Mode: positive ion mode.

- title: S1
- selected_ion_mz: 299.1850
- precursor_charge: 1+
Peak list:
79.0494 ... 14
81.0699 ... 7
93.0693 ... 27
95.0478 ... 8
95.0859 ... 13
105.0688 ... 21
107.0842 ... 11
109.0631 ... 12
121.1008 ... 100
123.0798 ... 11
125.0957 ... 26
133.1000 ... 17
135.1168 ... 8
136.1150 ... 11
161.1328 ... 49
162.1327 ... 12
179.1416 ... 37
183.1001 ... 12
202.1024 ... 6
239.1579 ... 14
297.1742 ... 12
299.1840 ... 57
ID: Ion formula C16H27O5+; adduct and structure open. Retention 3.4 min.
Candidates for C16H26O5 [M+H]+, with the chance of each: COC1OC(OC(C)=O)C23OCCC2C(C)CCC3C1C (0.38); CC(=O)OCCCC(=O)C1(C)CC(OC(C)=O)CC1(C)C (0.13); CC1(C)OC2CCC3(C)OC(=O)OCC3C2(C)CCC1O (0.06); none of these (0.43)

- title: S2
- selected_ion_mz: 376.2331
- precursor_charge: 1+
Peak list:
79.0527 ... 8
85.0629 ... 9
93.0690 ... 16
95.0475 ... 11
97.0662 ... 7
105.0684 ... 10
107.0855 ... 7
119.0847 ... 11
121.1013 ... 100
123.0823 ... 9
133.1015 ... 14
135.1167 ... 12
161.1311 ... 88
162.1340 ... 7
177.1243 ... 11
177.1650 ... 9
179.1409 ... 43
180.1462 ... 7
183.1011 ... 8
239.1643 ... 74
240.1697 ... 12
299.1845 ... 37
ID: Main product ions: 299.1845 C16H27O5+, 161.1311 C12H17+, 121.1013 C9H13+. Ion formula C18H34NO7+; adduct and structure open. Retention 3.4 min.

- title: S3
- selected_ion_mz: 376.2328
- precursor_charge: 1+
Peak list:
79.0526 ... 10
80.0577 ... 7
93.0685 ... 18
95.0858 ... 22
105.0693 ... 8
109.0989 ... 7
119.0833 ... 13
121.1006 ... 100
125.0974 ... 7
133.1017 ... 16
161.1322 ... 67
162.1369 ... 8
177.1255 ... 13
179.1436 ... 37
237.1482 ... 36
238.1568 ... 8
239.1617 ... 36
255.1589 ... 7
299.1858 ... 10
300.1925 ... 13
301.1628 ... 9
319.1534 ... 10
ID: Likely formula C18H30O7 ([M+NH4]+, ion C18H34NO7+). Retention 3.4 min.

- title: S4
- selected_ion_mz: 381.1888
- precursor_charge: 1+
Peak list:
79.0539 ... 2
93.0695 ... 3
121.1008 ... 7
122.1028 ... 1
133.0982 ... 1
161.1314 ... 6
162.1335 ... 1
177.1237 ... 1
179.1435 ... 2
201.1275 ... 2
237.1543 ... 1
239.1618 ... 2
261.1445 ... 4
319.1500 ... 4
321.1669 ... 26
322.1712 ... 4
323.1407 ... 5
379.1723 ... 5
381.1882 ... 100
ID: Main product ions: 319.1500 C16H24NaO5+, 261.1445 C14H22NaO3+, 161.1314 C12H17+, 121.1008 C9H13+, 93.0695 C7H9+, 79.0539 C6H7+. Likely formula C18H30O7 ([M+Na]+, ion C18H30NaO7+). Retention 3.4 min.
Candidates for C18H30O7 [M+Na]+, with the chance of each: 2-[6-(2,4-diacetyloxybutyl)-3-methyloxan-2-yl]ethyl acetate, CC(=O)OCCC(CC1CCC(C)C(CCOC(C)=O)O1)OC(C)=O (0.16); none of these (0.84)

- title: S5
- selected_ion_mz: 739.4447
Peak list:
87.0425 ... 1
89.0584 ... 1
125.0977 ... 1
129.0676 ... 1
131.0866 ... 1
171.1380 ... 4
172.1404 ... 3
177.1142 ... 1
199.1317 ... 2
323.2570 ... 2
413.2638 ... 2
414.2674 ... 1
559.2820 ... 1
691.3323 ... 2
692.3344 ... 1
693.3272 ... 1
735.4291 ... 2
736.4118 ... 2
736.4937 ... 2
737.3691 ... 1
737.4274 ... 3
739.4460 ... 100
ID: No confident match or formula. Retention 3.8 min.

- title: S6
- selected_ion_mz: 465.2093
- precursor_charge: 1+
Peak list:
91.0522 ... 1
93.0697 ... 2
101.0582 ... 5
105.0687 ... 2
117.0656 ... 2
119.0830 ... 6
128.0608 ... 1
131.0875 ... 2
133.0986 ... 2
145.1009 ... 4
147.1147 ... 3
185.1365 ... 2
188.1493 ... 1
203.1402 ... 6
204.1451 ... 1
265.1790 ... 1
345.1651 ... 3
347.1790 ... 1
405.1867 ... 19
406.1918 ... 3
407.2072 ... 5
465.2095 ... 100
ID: Ion formula C22H34NaO9+; adduct and structure open. Retention 3.5 min.

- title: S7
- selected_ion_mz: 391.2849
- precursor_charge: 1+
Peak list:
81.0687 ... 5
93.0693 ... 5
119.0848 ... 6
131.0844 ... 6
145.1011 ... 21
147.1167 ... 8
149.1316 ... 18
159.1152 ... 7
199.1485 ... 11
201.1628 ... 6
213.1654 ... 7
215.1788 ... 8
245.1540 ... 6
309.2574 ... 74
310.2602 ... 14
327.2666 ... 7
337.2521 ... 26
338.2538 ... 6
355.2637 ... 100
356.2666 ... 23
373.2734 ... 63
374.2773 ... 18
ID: Neutral formula C24H38O4 ([M+H]+); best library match 12-Ketolithocholic acid, SMILES CC(CCC(=O)O)C1CCC2C3CCC4CC(O)CCC4(C)C3CC(=O)C12C. Retention 3.8 min.

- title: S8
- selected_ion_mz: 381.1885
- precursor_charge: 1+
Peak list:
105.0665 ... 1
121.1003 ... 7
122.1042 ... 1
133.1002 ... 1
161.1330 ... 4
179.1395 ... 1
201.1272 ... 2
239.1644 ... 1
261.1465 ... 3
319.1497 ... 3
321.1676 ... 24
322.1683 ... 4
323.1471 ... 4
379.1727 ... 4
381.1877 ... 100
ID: Likely formula C18H30O7 ([M+Na]+, ion C18H30NaO7+). Retention 3.4 min.
Candidates for C18H30O7 [M+Na]+, with the chance of each: 2-[6-(2,4-diacetyloxybutyl)-3-methyloxan-2-yl]ethyl acetate, CC(=O)OCCC(CC1CCC(C)C(CCOC(C)=O)O1)OC(C)=O (0.16); none of these (0.84)

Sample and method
Organism or sample type: Homo sapiens
Mass spectrometer: maXis
Extract: 90% ethanol
Method: RP C18 LC-MS/MS positive, maXis qTOF
Material: feces (swab extract)
Data set: AMG 500 antibiotics 09222016
Keywords: Fecal, American Gut, antibiotic
Accession: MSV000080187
